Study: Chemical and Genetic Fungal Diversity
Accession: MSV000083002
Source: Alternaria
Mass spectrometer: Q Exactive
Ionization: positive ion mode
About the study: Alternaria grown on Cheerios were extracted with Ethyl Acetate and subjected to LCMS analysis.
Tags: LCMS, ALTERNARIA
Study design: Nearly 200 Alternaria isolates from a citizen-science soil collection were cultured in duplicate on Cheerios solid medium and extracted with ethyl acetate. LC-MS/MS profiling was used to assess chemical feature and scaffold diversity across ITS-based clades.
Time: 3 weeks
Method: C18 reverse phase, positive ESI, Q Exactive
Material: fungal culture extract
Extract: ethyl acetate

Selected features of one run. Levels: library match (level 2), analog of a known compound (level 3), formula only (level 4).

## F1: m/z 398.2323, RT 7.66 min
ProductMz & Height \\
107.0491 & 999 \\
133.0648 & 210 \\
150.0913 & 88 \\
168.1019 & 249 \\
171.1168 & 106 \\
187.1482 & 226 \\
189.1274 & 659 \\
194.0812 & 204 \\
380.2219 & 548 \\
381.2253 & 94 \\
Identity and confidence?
The ion is C24H32NO4+.
Assigned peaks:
- m/z 107.0491 C7H7O+
- m/z 133.0648 C9H9O+
- m/z 150.0913 C9H12NO+
- m/z 168.1019 C9H14NO2+
- m/z 171.1168 C13H15+
- m/z 187.1482 C14H19+
- m/z 189.1274 C13H17O+
- m/z 194.0812 C10H12NO3+
- m/z 380.2219 C24H30NO3+ loss of H2O

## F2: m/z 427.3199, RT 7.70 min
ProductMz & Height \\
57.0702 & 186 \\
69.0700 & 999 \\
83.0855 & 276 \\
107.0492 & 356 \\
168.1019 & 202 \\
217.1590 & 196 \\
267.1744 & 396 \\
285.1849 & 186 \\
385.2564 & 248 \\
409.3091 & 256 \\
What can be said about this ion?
The ion is C28H43O3+.
Assigned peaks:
- m/z 57.0702 C4H9+
- m/z 69.0700 C5H9+
- m/z 83.0855 C6H11+
- m/z 107.0492 C7H7O+
- m/z 217.1590 C15H21O+
- m/z 267.1744 C19H23O+ loss of C9H20O2
- m/z 285.1849 C19H25O2+ loss of C9H18O
- m/z 409.3091 C28H41O2+ loss of H2O

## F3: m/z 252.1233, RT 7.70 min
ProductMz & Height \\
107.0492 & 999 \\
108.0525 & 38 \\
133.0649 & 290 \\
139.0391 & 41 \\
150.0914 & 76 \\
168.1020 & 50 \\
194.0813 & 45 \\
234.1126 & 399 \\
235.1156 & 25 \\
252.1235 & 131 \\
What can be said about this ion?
The ion is C13H18NO4+.
Assigned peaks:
- m/z 107.0492 C7H7O+ loss of C6H11NO3
- m/z 133.0649 C9H9O+ loss of C4H9NO3
- m/z 139.0391 C7H7O3+ loss of C6H11NO
- m/z 150.0914 C9H12NO+ loss of C4H6O3
- m/z 168.1020 C9H14NO2+ loss of C4H4O2
- m/z 194.0813 C10H12NO3+ loss of C3H6O
- m/z 234.1126 C13H16NO3+ loss of H2O
- m/z 252.1235 C13H18NO4+ precursor

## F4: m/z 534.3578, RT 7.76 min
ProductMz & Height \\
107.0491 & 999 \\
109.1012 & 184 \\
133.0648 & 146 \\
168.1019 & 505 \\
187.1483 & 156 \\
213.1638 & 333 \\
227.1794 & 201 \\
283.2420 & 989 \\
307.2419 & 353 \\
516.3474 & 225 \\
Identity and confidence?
Precursor ion composition C34H48NO4+; no structure assigned.
Assigned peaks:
- m/z 107.0491 C7H7O+
- m/z 109.1012 C8H13+
- m/z 133.0648 C9H9O+
- m/z 168.1019 C9H14NO2+
- m/z 187.1483 C14H19+
- m/z 213.1638 C16H21+
- m/z 227.1794 C17H23+
- m/z 283.2420 C21H31+
- m/z 307.2419 C23H31+
- m/z 516.3474 C34H46NO3+ loss of H2O

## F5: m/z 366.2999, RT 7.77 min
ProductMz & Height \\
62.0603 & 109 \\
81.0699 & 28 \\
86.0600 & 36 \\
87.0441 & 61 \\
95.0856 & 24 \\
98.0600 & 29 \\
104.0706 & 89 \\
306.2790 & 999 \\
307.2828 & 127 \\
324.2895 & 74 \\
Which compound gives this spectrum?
Likely formula C22H39NO3 ([M+H]+, ion C22H40NO3+).
Assigned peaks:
- m/z 62.0603 C2H8NO+
- m/z 87.0441 C4H7O2+
- m/z 104.0706 C4H10NO2+
- m/z 306.2790 C20H36NO+ loss of C2H4O2
- m/z 324.2895 C20H38NO2+ loss of C2H2O
Ranked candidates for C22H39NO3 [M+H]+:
- 22% CCCCCC=CCC=CCCCCCCCC(=O)NCCOC(C)=O (in silico)
- 78% not listed

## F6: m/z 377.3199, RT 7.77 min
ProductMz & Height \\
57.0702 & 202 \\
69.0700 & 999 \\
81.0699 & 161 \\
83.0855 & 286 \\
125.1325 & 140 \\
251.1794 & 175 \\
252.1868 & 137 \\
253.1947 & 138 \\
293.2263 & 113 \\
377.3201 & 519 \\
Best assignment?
The ion is C28H41+.
Assigned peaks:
- m/z 57.0702 C4H9+
- m/z 69.0700 C5H9+
- m/z 81.0699 C6H9+
- m/z 83.0855 C6H11+
- m/z 125.1325 C9H17+
- m/z 251.1794 C19H23+ loss of C9H18
- m/z 252.1868 C19H24+•
- m/z 253.1947 C19H25+ loss of C9H16
- m/z 293.2263 C22H29+ loss of C6H12
- m/z 377.3201 C28H41+ precursor

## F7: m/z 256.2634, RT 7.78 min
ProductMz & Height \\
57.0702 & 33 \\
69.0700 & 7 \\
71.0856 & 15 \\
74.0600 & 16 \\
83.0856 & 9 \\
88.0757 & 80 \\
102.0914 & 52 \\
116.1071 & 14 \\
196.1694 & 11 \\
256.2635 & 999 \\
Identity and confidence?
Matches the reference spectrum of Palmitamide. Formula C16H33NO, ion [M+H]+, structure CCCCCCCCCCCCCCCC(N)=O. Chain, branch and double-bond positions are not determined.
Assigned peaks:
- m/z 57.0702 C4H9+ loss of C12H25NO
- m/z 69.0700 C5H9+ loss of C11H25NO
- m/z 71.0856 C5H11+ loss of C11H23NO
- m/z 74.0600 C3H8NO+ loss of C13H26
- m/z 83.0856 C6H11+ loss of C10H23NO
- m/z 88.0757 C4H10NO+ loss of C12H24
- m/z 102.0914 C5H12NO+ loss of C11H22
- m/z 116.1071 C6H14NO+ loss of C10H20
- m/z 256.2635 C16H34NO+ precursor

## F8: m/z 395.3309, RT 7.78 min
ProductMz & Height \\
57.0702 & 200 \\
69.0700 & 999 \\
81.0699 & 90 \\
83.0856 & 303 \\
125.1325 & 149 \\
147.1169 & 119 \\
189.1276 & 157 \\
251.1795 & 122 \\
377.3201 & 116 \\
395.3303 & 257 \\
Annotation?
Likely formula C28H42O ([M+H]+, ion C28H43O+).
Assigned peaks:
- m/z 57.0702 C4H9+
- m/z 69.0700 C5H9+
- m/z 81.0699 C6H9+
- m/z 83.0856 C6H11+
- m/z 125.1325 C9H17+
- m/z 189.1276 C13H17O+
- m/z 251.1795 C19H23+ loss of C9H20O
- m/z 377.3201 C28H41+ loss of H2O
- m/z 395.3303 C28H43O+ precursor
Ranked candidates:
- 34% CC(C)C(C)C=CC(C)C1CC=C2C3=C(CCC21C)C1(C)CCC(O)CC1=CC3 as [M+H]+
- 14% Cerevisterol, CC(C)C(C)C=CC(C)C1CCC2C3=CC(O)C4(O)CC(O)CCC4(C)C3CCC21C as [M+H-2H2O]+
- 52% not listed

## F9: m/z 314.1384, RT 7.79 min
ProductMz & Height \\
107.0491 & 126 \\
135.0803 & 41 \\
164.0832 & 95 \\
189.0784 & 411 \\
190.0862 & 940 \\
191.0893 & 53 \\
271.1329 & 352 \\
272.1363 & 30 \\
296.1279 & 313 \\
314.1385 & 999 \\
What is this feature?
The ion is C18H20NO4+.
Assigned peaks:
- m/z 107.0491 C7H7O+
- m/z 135.0803 C9H11O+ loss of C9H9NO3
- m/z 164.0832 C10H12O2+•
- m/z 189.0784 C11H11NO2+•
- m/z 190.0862 C11H12NO2+ loss of C7H8O2
- m/z 271.1329 C17H19O3+ loss of HNCO
- m/z 296.1279 C18H18NO3+ loss of H2O
- m/z 314.1385 C18H20NO4+ precursor

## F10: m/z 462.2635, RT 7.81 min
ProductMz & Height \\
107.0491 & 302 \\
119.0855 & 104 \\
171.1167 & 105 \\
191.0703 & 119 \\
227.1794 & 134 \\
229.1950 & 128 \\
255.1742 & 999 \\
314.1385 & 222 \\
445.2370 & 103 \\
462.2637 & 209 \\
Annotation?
The ion is C29H36NO4+.
Assigned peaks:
- m/z 107.0491 C7H7O+
- m/z 119.0855 C9H11+
- m/z 171.1167 C13H15+
- m/z 191.0703 C11H11O3+
- m/z 227.1794 C17H23+
- m/z 229.1950 C17H25+
- m/z 255.1742 C18H23O+
- m/z 314.1385 C18H20NO4+ loss of C11H16
- m/z 445.2370 C29H33O4+ loss of NH3
- m/z 462.2637 C29H36NO4+ precursor

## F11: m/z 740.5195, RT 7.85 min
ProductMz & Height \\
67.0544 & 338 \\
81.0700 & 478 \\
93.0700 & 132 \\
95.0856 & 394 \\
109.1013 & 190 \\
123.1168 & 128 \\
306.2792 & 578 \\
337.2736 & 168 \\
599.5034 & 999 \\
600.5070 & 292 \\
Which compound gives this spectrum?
[M+H]+ of PE 36:4, C41H74NO8P (rule-based lipid annotation).
Assigned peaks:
- m/z 67.0544 C5H7+
- m/z 81.0700 C6H9+
- m/z 93.0700 C7H9+
- m/z 95.0856 C7H11+
- m/z 109.1013 C8H13+
- m/z 123.1168 C9H15+
- m/z 306.2792 C20H36NO+
- m/z 337.2736 C21H37O3+
- m/z 599.5034 C39H67O4+ loss of C2H8NO4P

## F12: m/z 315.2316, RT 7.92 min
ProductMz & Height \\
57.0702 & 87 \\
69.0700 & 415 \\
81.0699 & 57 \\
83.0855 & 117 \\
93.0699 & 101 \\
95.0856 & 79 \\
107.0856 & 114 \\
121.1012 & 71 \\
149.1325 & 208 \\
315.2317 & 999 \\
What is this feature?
The ion is C21H31O2+.
Assigned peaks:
- m/z 57.0702 C4H9+
- m/z 69.0700 C5H9+
- m/z 81.0699 C6H9+
- m/z 83.0855 C6H11+
- m/z 93.0699 C7H9+
- m/z 95.0856 C7H11+
- m/z 107.0856 C8H11+
- m/z 149.1325 C11H17+ loss of C10H14O2
- m/z 315.2317 C21H31O2+ precursor

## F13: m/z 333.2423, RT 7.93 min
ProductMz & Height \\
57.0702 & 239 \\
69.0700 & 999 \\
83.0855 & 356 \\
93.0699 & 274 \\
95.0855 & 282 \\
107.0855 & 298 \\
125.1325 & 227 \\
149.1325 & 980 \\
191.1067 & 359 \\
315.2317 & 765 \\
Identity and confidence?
Likely formula C21H32O3 ([M+H]+, ion C21H33O3+). Class: Prenol lipids.
Assigned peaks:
- m/z 57.0702 C4H9+
- m/z 69.0700 C5H9+
- m/z 83.0855 C6H11+
- m/z 93.0699 C7H9+
- m/z 95.0855 C7H11+
- m/z 107.0855 C8H11+
- m/z 125.1325 C9H17+
- m/z 149.1325 C11H17+ loss of C10H16O3
- m/z 191.1067 C12H15O2+ loss of C9H18O
- m/z 315.2317 C21H31O2+ loss of H2O
Ranked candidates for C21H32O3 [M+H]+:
- 33% Demethylincisterol A3, CC(C)C(C)C=CC(C)C1CCC2C3=CC(=O)OC3(O)CCC21C
- 12% Camphosterol A, CC(C=CC(C)C1CCC2C3=CC(=O)OC3CCC21C)C(C)CO
- 5% Fusariumin C, CCC(C)C(C)C=CC(C)C1CCC2=C(C(=O)O)C(=O)CCC21C
- 5% Fusosteride A, CC(C)C(C)C=CC(C)C1CCC2=C(CC(=O)O)C(=O)CCC21C
- 45% not listed

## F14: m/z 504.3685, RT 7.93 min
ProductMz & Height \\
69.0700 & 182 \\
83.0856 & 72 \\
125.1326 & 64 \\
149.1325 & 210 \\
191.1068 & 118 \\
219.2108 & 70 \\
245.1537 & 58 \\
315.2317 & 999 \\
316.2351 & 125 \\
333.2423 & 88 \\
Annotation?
The ion is C30H50NO5+.
Assigned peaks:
- m/z 69.0700 C5H9+
- m/z 83.0856 C6H11+
- m/z 125.1326 C9H17+
- m/z 149.1325 C11H17+
- m/z 191.1068 C12H15O2+
- m/z 219.2108 C16H27+
- m/z 245.1537 C16H21O2+
- m/z 315.2317 C21H31O2+ loss of C9H19NO3
- m/z 333.2423 C21H33O3+ loss of C9H17NO2

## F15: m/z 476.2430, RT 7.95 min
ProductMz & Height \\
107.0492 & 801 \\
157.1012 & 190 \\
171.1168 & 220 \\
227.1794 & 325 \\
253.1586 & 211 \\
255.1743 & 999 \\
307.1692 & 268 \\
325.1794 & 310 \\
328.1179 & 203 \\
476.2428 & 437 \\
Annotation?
The ion is C29H34NO5+.
Assigned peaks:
- m/z 107.0492 C7H7O+
- m/z 157.1012 C12H13+
- m/z 171.1168 C13H15+
- m/z 227.1794 C17H23+
- m/z 253.1586 C18H21O+
- m/z 255.1743 C18H23O+
- m/z 307.1692 C21H23O2+ loss of C8H11NO3
- m/z 325.1794 C21H25O3+ loss of C8H9NO2
- m/z 328.1179 C18H18NO5+ loss of C11H16
- m/z 476.2428 C29H34NO5+ precursor

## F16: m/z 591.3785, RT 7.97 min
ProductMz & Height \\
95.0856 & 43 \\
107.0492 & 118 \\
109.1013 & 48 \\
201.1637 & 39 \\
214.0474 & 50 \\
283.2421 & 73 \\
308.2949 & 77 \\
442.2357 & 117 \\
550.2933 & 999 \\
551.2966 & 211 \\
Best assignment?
Unassigned.

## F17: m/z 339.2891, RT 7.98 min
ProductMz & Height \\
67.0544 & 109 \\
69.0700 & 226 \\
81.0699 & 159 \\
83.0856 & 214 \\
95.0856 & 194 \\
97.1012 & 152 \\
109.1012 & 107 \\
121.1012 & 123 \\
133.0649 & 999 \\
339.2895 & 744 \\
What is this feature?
The ion is C21H39O3+.
Assigned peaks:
- m/z 67.0544 C5H7+
- m/z 69.0700 C5H9+
- m/z 81.0699 C6H9+
- m/z 83.0856 C6H11+
- m/z 95.0856 C7H11+
- m/z 97.1012 C7H13+
- m/z 109.1012 C8H13+
- m/z 133.0649 C9H9O+
- m/z 339.2895 C21H39O3+ precursor

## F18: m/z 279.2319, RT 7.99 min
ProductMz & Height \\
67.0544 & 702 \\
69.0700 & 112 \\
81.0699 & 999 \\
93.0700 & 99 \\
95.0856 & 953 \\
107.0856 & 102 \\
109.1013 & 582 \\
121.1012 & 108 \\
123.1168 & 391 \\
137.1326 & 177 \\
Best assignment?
Lipid FA 18:3 (C18H30O2, [M+H]+), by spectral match.
Assigned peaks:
- m/z 67.0544 C5H7+
- m/z 69.0700 C5H9+
- m/z 81.0699 C6H9+ loss of C12H22O2
- m/z 93.0700 C7H9+ loss of C11H22O2
- m/z 95.0856 C7H11+ loss of C11H20O2
- m/z 107.0856 C8H11+ loss of C10H20O2
- m/z 109.1013 C8H13+ loss of C10H18O2
- m/z 123.1168 C9H15+ loss of C9H16O2
- m/z 137.1326 C10H17+ loss of C8H14O2

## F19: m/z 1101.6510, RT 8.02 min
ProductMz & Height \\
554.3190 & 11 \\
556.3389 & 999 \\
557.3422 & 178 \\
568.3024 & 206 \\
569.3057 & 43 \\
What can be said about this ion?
No confident match or formula.

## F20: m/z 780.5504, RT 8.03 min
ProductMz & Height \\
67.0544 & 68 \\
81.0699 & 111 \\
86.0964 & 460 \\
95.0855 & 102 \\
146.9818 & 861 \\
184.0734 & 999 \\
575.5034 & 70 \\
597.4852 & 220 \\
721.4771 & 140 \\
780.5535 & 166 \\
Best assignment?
The ion is C42H80NNaO8P+. Class: Glycerophospholipids.
Assigned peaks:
- m/z 67.0544 C5H7+
- m/z 81.0699 C6H9+
- m/z 86.0964 C5H12N+
- m/z 95.0855 C7H11+
- m/z 146.9818 C2H5NaO4P+
- m/z 575.5034 C37H67O4+
- m/z 721.4771 C39H71NaO8P+ loss of C3H9N
- m/z 780.5535 C42H80NNaO8P+ precursor

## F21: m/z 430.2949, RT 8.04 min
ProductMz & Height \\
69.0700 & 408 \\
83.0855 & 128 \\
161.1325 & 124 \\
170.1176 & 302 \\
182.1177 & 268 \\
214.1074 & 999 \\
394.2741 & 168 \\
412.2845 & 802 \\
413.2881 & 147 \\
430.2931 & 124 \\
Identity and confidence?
C26H39NO4, [M+H]+, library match (level 2). SMILES CCC(C)c1c(O)c(C(=O)C2C3C(C)CC(C)CC3C=CC2C2(C)OC2C)c(O)n1C.
Assigned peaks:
- m/z 69.0700 C5H9+
- m/z 161.1325 C12H17+
- m/z 170.1176 C9H16NO2+ (piece *c1c(O)c(C(C)CC)n(C)c1O)
- m/z 182.1177 C10H16NO2+
- m/z 214.1074 C10H16NO4+
- m/z 394.2741 C26H36NO2+ loss of 2 H2O
- m/z 412.2845 C26H38NO3+ loss of H2O
- m/z 430.2931 C26H40NO4+ precursor

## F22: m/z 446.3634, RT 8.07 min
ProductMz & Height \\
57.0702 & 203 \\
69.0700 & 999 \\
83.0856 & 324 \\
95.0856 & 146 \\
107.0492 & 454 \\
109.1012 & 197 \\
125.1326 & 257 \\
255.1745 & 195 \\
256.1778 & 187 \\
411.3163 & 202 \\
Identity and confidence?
Likely formula C28H44O3 ([M+NH4]+, ion C28H48NO3+).
Assigned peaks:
- m/z 57.0702 C4H9+
- m/z 69.0700 C5H9+
- m/z 83.0856 C6H11+
- m/z 95.0856 C7H11+
- m/z 107.0492 C7H7O+
- m/z 109.1012 C8H13+
- m/z 125.1326 C9H17+
Ranked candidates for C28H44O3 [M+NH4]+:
- 30% Ergosterol peroxide, CC(C)C(C)C=CC(C)C1CCC2C1(C)CCC1C23C=CC2(CC(O)CCC12C)OO3
- 70% not listed

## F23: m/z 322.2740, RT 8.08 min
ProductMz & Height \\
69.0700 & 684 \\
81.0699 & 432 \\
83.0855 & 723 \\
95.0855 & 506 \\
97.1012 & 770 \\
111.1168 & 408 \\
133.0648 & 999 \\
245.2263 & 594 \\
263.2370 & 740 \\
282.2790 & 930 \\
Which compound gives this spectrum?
The ion is C20H36NO2+.
Assigned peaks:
- m/z 69.0700 C5H9+
- m/z 81.0699 C6H9+
- m/z 83.0855 C6H11+
- m/z 95.0855 C7H11+
- m/z 97.1012 C7H13+
- m/z 111.1168 C8H15+
- m/z 133.0648 C9H9O+ loss of C11H27NO
- m/z 245.2263 C18H29+ loss of C2H7NO2
- m/z 263.2370 C18H31O+ loss of C2H5NO

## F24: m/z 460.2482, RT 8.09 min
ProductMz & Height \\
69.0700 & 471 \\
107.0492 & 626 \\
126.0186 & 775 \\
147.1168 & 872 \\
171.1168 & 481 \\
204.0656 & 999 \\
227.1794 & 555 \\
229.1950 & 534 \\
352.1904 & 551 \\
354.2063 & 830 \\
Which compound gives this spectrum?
The ion is C29H34NO4+.
Assigned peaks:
- m/z 69.0700 C5H9+
- m/z 107.0492 C7H7O+
- m/z 126.0186 C5H4NO3+
- m/z 171.1168 C13H15+
- m/z 204.0656 C11H10NO3+
- m/z 227.1794 C17H23+
- m/z 229.1950 C17H25+
- m/z 352.1904 C22H26NO3+ loss of C7H8O
- m/z 354.2063 C22H28NO3+ loss of C7H6O

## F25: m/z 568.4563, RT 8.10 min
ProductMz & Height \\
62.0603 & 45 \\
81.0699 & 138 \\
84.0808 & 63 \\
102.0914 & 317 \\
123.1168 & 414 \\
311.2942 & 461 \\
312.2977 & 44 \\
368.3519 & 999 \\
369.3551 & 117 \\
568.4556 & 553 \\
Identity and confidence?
Likely formula C33H61NO6 ([M+H]+, ion C33H62NO6+).
Assigned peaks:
- m/z 62.0603 C2H8NO+
- m/z 81.0699 C6H9+
- m/z 84.0808 C5H10N+
- m/z 102.0914 C5H12NO+
- m/z 123.1168 C9H15+
- m/z 311.2942 C20H39O2+
- m/z 368.3519 C23H46NO2+
- m/z 568.4556 C33H62NO6+ precursor
Ranked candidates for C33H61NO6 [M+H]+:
- 22% CCCCCCCCCCCCCCCCCC(=O)OCCN1C(C)(C)CC(OC(=O)CCC(=O)O)CC1(C)C (in silico)
- 78% not listed

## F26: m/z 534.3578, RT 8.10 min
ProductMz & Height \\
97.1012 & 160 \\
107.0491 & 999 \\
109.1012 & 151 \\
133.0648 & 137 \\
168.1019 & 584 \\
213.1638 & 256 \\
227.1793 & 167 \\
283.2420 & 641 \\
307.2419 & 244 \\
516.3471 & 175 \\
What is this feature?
Level 4: C34H48NO4+.
Assigned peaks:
- m/z 97.1012 C7H13+
- m/z 107.0491 C7H7O+
- m/z 109.1012 C8H13+
- m/z 133.0648 C9H9O+
- m/z 168.1019 C9H14NO2+
- m/z 213.1638 C16H21+
- m/z 227.1793 C17H23+
- m/z 283.2420 C21H31+
- m/z 307.2419 C23H31+
- m/z 516.3471 C34H46NO3+ loss of H2O

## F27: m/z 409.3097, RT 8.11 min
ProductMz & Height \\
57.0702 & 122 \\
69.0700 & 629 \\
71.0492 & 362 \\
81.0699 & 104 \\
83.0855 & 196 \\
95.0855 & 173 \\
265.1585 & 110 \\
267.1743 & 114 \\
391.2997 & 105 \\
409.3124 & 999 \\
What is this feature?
The ion is C28H41O2+.
Assigned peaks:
- m/z 57.0702 C4H9+
- m/z 69.0700 C5H9+
- m/z 71.0492 C4H7O+
- m/z 81.0699 C6H9+
- m/z 83.0855 C6H11+
- m/z 95.0855 C7H11+
- m/z 265.1585 C19H21O+ loss of C9H20O
- m/z 267.1743 C19H23O+ loss of C9H18O
- m/z 391.2997 C28H39O+ loss of H2O
- m/z 409.3124 C28H41O2+ precursor

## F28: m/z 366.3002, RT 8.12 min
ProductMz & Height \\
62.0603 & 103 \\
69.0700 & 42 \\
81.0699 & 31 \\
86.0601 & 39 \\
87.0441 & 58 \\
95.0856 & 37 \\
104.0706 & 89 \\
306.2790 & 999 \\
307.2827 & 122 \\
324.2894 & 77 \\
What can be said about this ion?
Likely formula C22H39NO3 ([M+H]+, ion C22H40NO3+). Class: Fatty Acyls.
Assigned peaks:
- m/z 62.0603 C2H8NO+
- m/z 69.0700 C5H9+
- m/z 87.0441 C4H7O2+
- m/z 104.0706 C4H10NO2+
- m/z 306.2790 C20H36NO+ loss of C2H4O2
- m/z 324.2894 C20H38NO2+ loss of C2H2O
Ranked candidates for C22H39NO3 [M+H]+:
- 22% CCCCCC=CCC=CCCCCCCCC(=O)NCCOC(C)=O (in silico)
- 78% not listed

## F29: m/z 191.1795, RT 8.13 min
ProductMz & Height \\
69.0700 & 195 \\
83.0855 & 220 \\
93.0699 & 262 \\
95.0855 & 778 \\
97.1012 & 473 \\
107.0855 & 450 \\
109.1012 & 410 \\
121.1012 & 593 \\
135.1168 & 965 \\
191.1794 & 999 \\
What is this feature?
The ion is C14H23+.
Assigned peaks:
- m/z 69.0700 C5H9+ loss of C9H14
- m/z 83.0855 C6H11+ loss of C8H12
- m/z 93.0699 C7H9+ loss of C7H14
- m/z 95.0855 C7H11+ loss of C7H12
- m/z 97.1012 C7H13+ loss of C7H10
- m/z 107.0855 C8H11+ loss of C6H12
- m/z 109.1012 C8H13+ loss of C6H10
- m/z 191.1794 C14H23+ precursor

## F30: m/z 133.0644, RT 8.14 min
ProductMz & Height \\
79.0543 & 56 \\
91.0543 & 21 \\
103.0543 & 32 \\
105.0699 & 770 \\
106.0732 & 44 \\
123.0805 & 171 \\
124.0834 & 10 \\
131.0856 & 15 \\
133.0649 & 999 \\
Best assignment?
The ion is C9H9O+. May be an in-source fragment.
Assigned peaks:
- m/z 79.0543 C6H7+ loss of C3H2O
- m/z 103.0543 C8H7+ loss of CH2O
- m/z 105.0699 C8H9+ loss of CO
- m/z 133.0649 C9H9O+ precursor

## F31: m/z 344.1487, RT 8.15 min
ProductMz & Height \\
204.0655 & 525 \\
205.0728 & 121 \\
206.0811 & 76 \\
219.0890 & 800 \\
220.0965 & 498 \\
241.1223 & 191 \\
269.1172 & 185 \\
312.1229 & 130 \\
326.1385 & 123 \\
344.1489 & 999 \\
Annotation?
The ion is C19H22NO5+.
Assigned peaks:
- m/z 204.0655 C11H10NO3+ loss of C8H12O2
- m/z 205.0728 C11H11NO3+•
- m/z 206.0811 C11H12NO3+ loss of C8H10O2
- m/z 219.0890 C12H13NO3+•
- m/z 220.0965 C12H14NO3+ loss of C7H8O2
- m/z 241.1223 C16H17O2+ loss of C3H5NO3
- m/z 269.1172 C17H17O3+ loss of C2H5NO2
- m/z 312.1229 C18H18NO4+ loss of CH4O
- m/z 326.1385 C19H20NO4+ loss of H2O
- m/z 344.1489 C19H22NO5+ precursor

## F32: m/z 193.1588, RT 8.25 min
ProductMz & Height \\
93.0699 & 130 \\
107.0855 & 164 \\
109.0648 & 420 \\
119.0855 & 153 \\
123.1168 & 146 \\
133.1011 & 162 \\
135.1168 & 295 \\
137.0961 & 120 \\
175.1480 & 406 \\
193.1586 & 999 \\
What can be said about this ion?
The ion is C13H21O+.
Assigned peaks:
- m/z 93.0699 C7H9+ loss of C6H12O
- m/z 107.0855 C8H11+ loss of C5H10O
- m/z 109.0648 C7H9O+ loss of C6H12
- m/z 119.0855 C9H11+ loss of C4H10O
- m/z 123.1168 C9H15+ loss of C4H6O
- m/z 137.0961 C9H13O+ loss of C4H8
- m/z 175.1480 C13H19+ loss of H2O
- m/z 193.1586 C13H21O+ precursor
Ranked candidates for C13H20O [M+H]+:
- 39% Ionone, CC(=O)C=CC1C(C)=CCCC1(C)C
- 10% pseudoionone, CC(=O)C=CC=C(C)CCC=C(C)C
- 4% 7-methyl-4-propan-2-yl-1,3,3a,4,5,7a-hexahydroinden-2-one, CC1=CCC(C(C)C)C2CC(=O)CC12
- 47% not listed

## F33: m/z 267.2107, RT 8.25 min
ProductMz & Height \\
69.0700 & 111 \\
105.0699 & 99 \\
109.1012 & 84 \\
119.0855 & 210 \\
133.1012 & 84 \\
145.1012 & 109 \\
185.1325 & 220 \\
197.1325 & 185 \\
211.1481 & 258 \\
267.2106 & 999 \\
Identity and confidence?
The ion is C20H27+.
Assigned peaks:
- m/z 69.0700 C5H9+ loss of C15H18
- m/z 105.0699 C8H9+ loss of C12H18
- m/z 109.1012 C8H13+ loss of C12H14
- m/z 119.0855 C9H11+ loss of C11H16
- m/z 145.1012 C11H13+ loss of C9H14
- m/z 185.1325 C14H17+ loss of C6H10
- m/z 197.1325 C15H17+ loss of C5H10
- m/z 211.1481 C16H19+ loss of C4H8
- m/z 267.2106 C20H27+ precursor

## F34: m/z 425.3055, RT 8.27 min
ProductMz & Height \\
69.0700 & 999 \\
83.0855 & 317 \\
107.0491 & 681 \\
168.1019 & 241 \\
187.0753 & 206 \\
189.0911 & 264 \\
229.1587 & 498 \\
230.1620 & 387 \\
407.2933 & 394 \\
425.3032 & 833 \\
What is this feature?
The ion is C28H41O3+.
Assigned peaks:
- m/z 69.0700 C5H9+
- m/z 83.0855 C6H11+
- m/z 107.0491 C7H7O+
- m/z 187.0753 C12H11O2+
- m/z 189.0911 C12H13O2+
- m/z 229.1587 C16H21O+ loss of C12H20O2
- m/z 407.2933 C28H39O2+ loss of H2O
- m/z 425.3032 C28H41O3+ precursor

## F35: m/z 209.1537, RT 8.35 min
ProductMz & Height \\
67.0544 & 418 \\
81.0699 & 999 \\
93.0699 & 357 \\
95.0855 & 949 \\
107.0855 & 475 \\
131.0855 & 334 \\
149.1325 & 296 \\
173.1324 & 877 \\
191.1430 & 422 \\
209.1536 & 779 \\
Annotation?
The ion is C13H21O2+.
Assigned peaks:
- m/z 67.0544 C5H7+ loss of C8H14O2
- m/z 81.0699 C6H9+ loss of C7H12O2
- m/z 93.0699 C7H9+ loss of C6H12O2
- m/z 95.0855 C7H11+ loss of C6H10O2
- m/z 107.0855 C8H11+ loss of C5H10O2
- m/z 131.0855 C10H11+ loss of C3H10O2
- m/z 149.1325 C11H17+ loss of C2H4O2
- m/z 173.1324 C13H17+ loss of 2 H2O
- m/z 191.1430 C13H19O+ loss of H2O
- m/z 209.1536 C13H21O2+ precursor

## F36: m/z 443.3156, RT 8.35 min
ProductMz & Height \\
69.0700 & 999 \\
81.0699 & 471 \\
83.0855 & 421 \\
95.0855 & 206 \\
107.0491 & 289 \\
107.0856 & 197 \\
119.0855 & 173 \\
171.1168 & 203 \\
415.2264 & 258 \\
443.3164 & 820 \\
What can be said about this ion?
The ion is C28H43O4+.
Assigned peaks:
- m/z 69.0700 C5H9+
- m/z 81.0699 C6H9+
- m/z 83.0855 C6H11+
- m/z 95.0855 C7H11+
- m/z 107.0491 C7H7O+
- m/z 107.0856 C8H11+
- m/z 119.0855 C9H11+
- m/z 171.1168 C13H15+
- m/z 443.3164 C28H43O4+ precursor

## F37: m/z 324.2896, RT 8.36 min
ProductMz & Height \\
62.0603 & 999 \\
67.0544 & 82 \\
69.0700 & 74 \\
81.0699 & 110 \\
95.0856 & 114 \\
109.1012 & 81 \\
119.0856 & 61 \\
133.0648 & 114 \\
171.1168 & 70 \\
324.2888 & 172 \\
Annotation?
Lipid NAE 18:2 (C20H37NO2, [M+H]+); chains and positions are not fixed.
Assigned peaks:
- m/z 62.0603 C2H8NO+
- m/z 67.0544 C5H7+
- m/z 69.0700 C5H9+
- m/z 81.0699 C6H9+
- m/z 95.0856 C7H11+
- m/z 109.1012 C8H13+
- m/z 119.0856 C9H11+
- m/z 133.0648 C9H9O+ loss of C11H29NO
- m/z 171.1168 C13H15+ loss of C7H23NO2
- m/z 324.2888 C20H38NO2+ precursor

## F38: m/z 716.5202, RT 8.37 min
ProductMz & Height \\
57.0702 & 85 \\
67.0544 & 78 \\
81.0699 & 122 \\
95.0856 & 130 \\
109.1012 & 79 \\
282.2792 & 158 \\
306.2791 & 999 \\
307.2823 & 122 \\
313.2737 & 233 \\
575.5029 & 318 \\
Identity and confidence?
[M+H]+ of PE 34:2, C39H74NO8P (rule-based lipid annotation).
Assigned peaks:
- m/z 57.0702 C4H9+
- m/z 67.0544 C5H7+
- m/z 81.0699 C6H9+
- m/z 95.0856 C7H11+
- m/z 109.1012 C8H13+
- m/z 282.2792 C18H36NO+
- m/z 306.2791 C20H36NO+
- m/z 313.2737 C19H37O3+
- m/z 575.5029 C37H67O4+ loss of C2H8NO4P
